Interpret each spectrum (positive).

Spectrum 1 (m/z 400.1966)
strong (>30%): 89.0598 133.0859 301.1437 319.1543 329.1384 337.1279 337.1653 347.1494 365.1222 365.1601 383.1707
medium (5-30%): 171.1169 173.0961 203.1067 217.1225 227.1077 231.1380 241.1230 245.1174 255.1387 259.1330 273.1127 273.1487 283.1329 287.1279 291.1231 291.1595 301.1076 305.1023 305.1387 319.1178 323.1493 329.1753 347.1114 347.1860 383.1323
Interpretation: Likely formula C19H26O8 ([M+NH4]+, ion C19H30NO8+). It comes off at 326 s.
Peaks:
- m/z 383.1707 C19H27O8+
- m/z 365.1601 C19H25O7+
- m/z 347.1494 C19H23O6+
- m/z 337.1653 C18H25O6+
- m/z 337.1279 C17H21O7+
- m/z 329.1384 C19H21O5+
- m/z 323.1493 C17H23O6+
- m/z 319.1543 C18H23O5+
- m/z 319.1178 C17H19O6+
- m/z 305.1387 C17H21O5+
- m/z 305.1023 C16H17O6+
- m/z 301.1437 C18H21O4+
- m/z 301.1076 C17H17O5+
- m/z 291.1595 C17H23O4+
- m/z 291.1231 C16H19O5+
- m/z 287.1279 C17H19O4+
- m/z 283.1329 C18H19O3+
- m/z 273.1487 C17H21O3+
- m/z 273.1127 C16H17O4+
- m/z 259.1330 C16H19O3+
- m/z 255.1387 C17H19O2+
- m/z 241.1230 C16H17O2+
- m/z 231.1380 C15H19O2+
- m/z 217.1225 C14H17O2+
- m/z 203.1067 C13H15O2+
- m/z 173.0961 C12H13O+
- m/z 171.1169 C13H15+
- m/z 133.0859 C6H13O3+
- m/z 89.0598 C4H9O2+

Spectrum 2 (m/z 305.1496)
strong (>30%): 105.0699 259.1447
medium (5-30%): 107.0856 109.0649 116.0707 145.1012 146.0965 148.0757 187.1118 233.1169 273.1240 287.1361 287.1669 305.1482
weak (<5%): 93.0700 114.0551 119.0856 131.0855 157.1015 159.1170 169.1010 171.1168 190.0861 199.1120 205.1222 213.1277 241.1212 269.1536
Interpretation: Likely formula C16H20N2O4 ([M+H]+, ion C16H21N2O4+). It comes off at 328 s.
Structure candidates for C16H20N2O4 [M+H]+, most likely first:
- O=C(CC(=O)N1CCCC1C(=O)O)NCCc1ccccc1 (in silico) 0.19
- other 0.81
Peaks:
- m/z 305.1482 C16H21N2O4+ (precursor)
- m/z 273.1240 C15H17N2O3+
- m/z 259.1447 C15H19N2O2+
- m/z 233.1169 C14H17O3+
- m/z 213.1277 C15H17O+
- m/z 205.1222 C13H17O2+
- m/z 199.1120 C14H15O+
- m/z 190.0861 C11H12NO2+
- m/z 187.1118 C13H15O+
- m/z 171.1168 C13H15+
- m/z 169.1010 C13H13+
- m/z 159.1170 C12H15+
- m/z 157.1015 C12H13+
- m/z 148.0757 C9H10NO+
- m/z 146.0965 C10H12N+
- m/z 145.1012 C11H13+
- m/z 131.0855 C10H11+
- m/z 119.0856 C9H11+
- m/z 116.0707 C5H10NO2+
- m/z 114.0551 C5H8NO2+
- m/z 109.0649 C7H9O+
- m/z 107.0856 C8H11+
- m/z 105.0699 C8H9+
- m/z 93.0700 C7H9+

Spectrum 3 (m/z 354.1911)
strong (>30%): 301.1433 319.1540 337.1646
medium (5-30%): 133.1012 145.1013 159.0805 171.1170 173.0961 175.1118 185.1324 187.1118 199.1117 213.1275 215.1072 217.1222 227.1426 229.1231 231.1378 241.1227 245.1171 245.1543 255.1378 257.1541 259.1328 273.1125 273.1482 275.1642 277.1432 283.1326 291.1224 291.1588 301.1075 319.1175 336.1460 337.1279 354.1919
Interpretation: Ion formula C18H28NO6+; adduct and structure open. It comes off at 327 s.
Peaks:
- m/z 354.1919 C18H28NO6+ (precursor)
- m/z 337.1646 C18H25O6+
- m/z 319.1540 C18H23O5+
- m/z 301.1433 C18H21O4+
- m/z 291.1588 C17H23O4+
- m/z 291.1224 C16H19O5+
- m/z 283.1326 C18H19O3+
- m/z 277.1432 C16H21O4+
- m/z 275.1642 C17H23O3+
- m/z 273.1482 C17H21O3+
- m/z 273.1125 C16H17O4+
- m/z 259.1328 C16H19O3+
- m/z 257.1541 C17H21O2+
- m/z 255.1378 C17H19O2+
- m/z 245.1543 C16H21O2+
- m/z 245.1171 C15H17O3+
- m/z 241.1227 C16H17O2+
- m/z 231.1378 C15H19O2+
- m/z 229.1231 C15H17O2+
- m/z 227.1426 C16H19O+
- m/z 217.1222 C14H17O2+
- m/z 213.1275 C15H17O+
- m/z 187.1118 C13H15O+
- m/z 185.1324 C14H17+
- m/z 175.1118 C12H15O+
- m/z 173.0961 C12H13O+
- m/z 171.1170 C13H15+
- m/z 159.0805 C11H11O+
- m/z 145.1013 C11H13+
- m/z 133.1012 C10H13+

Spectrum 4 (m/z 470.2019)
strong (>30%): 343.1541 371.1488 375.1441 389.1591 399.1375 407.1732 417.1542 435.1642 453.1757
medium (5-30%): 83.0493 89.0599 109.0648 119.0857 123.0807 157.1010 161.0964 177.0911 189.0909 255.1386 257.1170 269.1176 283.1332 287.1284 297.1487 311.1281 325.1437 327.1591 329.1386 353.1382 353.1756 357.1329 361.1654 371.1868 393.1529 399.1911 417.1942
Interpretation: Likely formula C22H28O10 ([M+NH4]+, ion C22H32NO10+). It comes off at 325 s.
Peaks:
- m/z 453.1757 C22H29O10+
- m/z 435.1642 C22H27O9+
- m/z 417.1542 C22H25O8+
- m/z 389.1591 C21H25O7+
- m/z 375.1441 C20H23O7+
- m/z 371.1488 C21H23O6+
- m/z 361.1654 C20H25O6+
- m/z 357.1329 C20H21O6+
- m/z 353.1382 C21H21O5+
- m/z 343.1541 C20H23O5+
- m/z 329.1386 C19H21O5+
- m/z 327.1591 C20H23O4+
- m/z 325.1437 C20H21O4+
- m/z 311.1281 C19H19O4+
- m/z 297.1487 C19H21O3+
- m/z 287.1284 C17H19O4+
- m/z 257.1170 C16H17O3+
- m/z 255.1386 C17H19O2+
- m/z 189.0909 C12H13O2+
- m/z 177.0911 C11H13O2+
- m/z 161.0964 C11H13O+
- m/z 157.1010 C12H13+
- m/z 123.0807 C8H11O+
- m/z 119.0857 C9H11+
- m/z 109.0648 C7H9O+
- m/z 89.0599 C4H9O2+
- m/z 83.0493 C5H7O+

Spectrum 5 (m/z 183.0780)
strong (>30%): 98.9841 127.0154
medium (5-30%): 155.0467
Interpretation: [M+H]+ of C6H15O4P: Triethyl phosphate, CCOP(=O)(OCC)OCC. Likely class: Organic phosphoric acids and derivatives. It comes off at 327 s.
Structure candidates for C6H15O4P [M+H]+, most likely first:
- Triethyl phosphate, CCOP(=O)(OCC)OCC 0.98
- other 0.02
Peaks:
- m/z 155.0467 C4H12O4P+
- m/z 127.0154 C2H8O4P+
- m/z 98.9841 H4O4P+

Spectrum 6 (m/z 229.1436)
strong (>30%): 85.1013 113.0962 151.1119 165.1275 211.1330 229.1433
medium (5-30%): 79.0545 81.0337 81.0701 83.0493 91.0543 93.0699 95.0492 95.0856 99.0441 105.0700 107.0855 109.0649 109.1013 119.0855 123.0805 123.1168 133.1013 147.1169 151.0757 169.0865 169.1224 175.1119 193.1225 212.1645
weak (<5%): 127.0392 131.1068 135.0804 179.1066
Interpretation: Ion formula C12H21O4+; adduct and structure open. May be an in-source fragment. It comes off at 330 s.
Peaks:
- m/z 229.1433 C12H21O4+ (precursor)
- m/z 211.1330 C12H19O3+
- m/z 193.1225 C12H17O2+
- m/z 179.1066 C11H15O2+
- m/z 175.1119 C12H15O+
- m/z 169.1224 C10H17O2+
- m/z 169.0865 C9H13O3+
- m/z 165.1275 C11H17O+
- m/z 151.1119 C10H15O+
- m/z 151.0757 C9H11O2+
- m/z 147.1169 C11H15+
- m/z 135.0804 C9H11O+
- m/z 133.1013 C10H13+
- m/z 131.1068 C7H15O2+
- m/z 127.0392 C6H7O3+
- m/z 123.1168 C9H15+
- m/z 123.0805 C8H11O+
- m/z 119.0855 C9H11+
- m/z 113.0962 C7H13O+
- m/z 109.1013 C8H13+
- m/z 109.0649 C7H9O+
- m/z 107.0855 C8H11+
- m/z 105.0700 C8H9+
- m/z 99.0441 C5H7O2+
- m/z 95.0856 C7H11+
- m/z 95.0492 C6H7O+
- m/z 93.0699 C7H9+
- m/z 91.0543 C7H7+
- m/z 85.1013 C6H13+
- m/z 83.0493 C5H7O+
- m/z 81.0701 C6H9+
- m/z 81.0337 C5H5O+
- m/z 79.0545 C6H7+

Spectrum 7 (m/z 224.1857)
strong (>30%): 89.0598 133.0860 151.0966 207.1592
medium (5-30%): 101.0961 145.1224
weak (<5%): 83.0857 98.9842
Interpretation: [M+NH4]+ of C10H22O4: Triethylene glycol monobutyl ether, CCCCOCCOCCOCCO. It comes off at 328 s.
Structure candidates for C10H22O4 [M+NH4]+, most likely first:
- Triethylene glycol monobutyl ether, CCCCOCCOCCOCCO 0.96
- other 0.04
Peaks:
- m/z 207.1592 C10H23O4+
- m/z 151.0966 C6H15O4+ (*OCCOCCOCCO)
- m/z 145.1224 C8H17O2+ (*CCOCCOCCCC)
- m/z 101.0961 C6H13O+ (*CCOCCCC)
- m/z 89.0598 C4H9O2+ (*CCOCCO)
- m/z 83.0857 C6H11+

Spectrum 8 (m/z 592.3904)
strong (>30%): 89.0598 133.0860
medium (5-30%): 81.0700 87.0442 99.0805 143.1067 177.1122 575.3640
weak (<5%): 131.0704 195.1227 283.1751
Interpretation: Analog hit: dodecaethylene glycol | OCCOCCOCCOCCOCCOCCOCCOCCOCCOCCOCCOCCO | [M+NH4]+ | delta +28.0313 | +C2H4. Ion C26H58NO13+, neutral C26H54O13. The link is tentative. It comes off at 325 s.
Peaks:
- m/z 575.3640 C26H55O13+
- m/z 177.1122 C8H17O4+
- m/z 133.0860 C6H13O3+
- m/z 131.0704 C6H11O3+
- m/z 89.0598 C4H9O2+
- m/z 87.0442 C4H7O2+

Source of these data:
Source given for the study: environmental samples
Acquired on: Q Exactive
Preparation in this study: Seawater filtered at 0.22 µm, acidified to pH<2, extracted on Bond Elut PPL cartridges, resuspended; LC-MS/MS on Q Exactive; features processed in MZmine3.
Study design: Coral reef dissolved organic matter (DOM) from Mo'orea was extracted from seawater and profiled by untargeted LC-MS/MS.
Method: Q Exactive LC-MS/MS, PPL extract
Setting: coral reef, Mo'orea
Material: seawater DOM (PPL extract)
Dataset: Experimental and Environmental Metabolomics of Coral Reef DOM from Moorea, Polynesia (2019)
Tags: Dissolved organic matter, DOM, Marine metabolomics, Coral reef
